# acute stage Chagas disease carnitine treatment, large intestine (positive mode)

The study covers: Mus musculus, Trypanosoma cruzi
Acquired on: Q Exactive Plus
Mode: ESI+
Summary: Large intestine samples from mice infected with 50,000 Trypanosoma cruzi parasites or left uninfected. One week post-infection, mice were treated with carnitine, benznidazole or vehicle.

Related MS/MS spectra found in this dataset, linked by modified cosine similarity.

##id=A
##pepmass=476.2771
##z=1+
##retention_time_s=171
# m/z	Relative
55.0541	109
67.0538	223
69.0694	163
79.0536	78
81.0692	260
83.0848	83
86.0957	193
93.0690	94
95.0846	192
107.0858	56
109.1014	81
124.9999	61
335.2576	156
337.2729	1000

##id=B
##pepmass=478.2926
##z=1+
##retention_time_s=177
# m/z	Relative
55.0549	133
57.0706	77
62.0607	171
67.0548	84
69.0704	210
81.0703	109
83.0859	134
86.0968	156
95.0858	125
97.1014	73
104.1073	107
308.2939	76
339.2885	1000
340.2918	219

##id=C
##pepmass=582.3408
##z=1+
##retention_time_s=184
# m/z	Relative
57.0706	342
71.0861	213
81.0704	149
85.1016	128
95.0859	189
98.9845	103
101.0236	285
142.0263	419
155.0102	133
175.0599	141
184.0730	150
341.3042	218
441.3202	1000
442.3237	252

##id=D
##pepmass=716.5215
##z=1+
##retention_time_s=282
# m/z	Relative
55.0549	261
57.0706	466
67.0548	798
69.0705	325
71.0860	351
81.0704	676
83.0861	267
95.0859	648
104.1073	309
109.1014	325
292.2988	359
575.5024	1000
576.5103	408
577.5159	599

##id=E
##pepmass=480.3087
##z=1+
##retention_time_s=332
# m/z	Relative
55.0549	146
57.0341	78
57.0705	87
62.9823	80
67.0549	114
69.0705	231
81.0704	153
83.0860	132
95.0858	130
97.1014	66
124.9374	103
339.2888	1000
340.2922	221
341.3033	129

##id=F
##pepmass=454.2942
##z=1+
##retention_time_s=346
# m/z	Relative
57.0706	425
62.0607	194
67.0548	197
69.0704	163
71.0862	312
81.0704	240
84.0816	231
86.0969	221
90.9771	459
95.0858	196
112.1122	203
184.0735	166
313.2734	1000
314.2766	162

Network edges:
B to E: +2.0161, +H2
E to D: +236.2128, +C16H28O
F to E: +26.0145, +C2H2
E to C: +102.0321, +C4H6O3
A to B: +2.0155, +H2

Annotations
E: Lipid: LPE 18:1 (C23H46NO7P, [M+H]+).
B: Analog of LPE 18:1; mass difference -2.0157, -H2. Likely C23H44NO7P, observed as [M+H]+. Likely change: two fewer hydrogens (one more ring or double bond). The scaffold is a hypothesis.
D: [M+H]+ of PE 34:2, C39H74NO8P (rule-based lipid annotation).
F: Ion formula C21H45NO7P+; adduct and structure open. Class: Glycerophospholipids.
C: Ion formula C27H53NO10P+; adduct and structure open. Class: Glycerophospholipids.
A: B -H2, so C23H42NO7P as [M+H]+; structure inferred from the neighbour only.
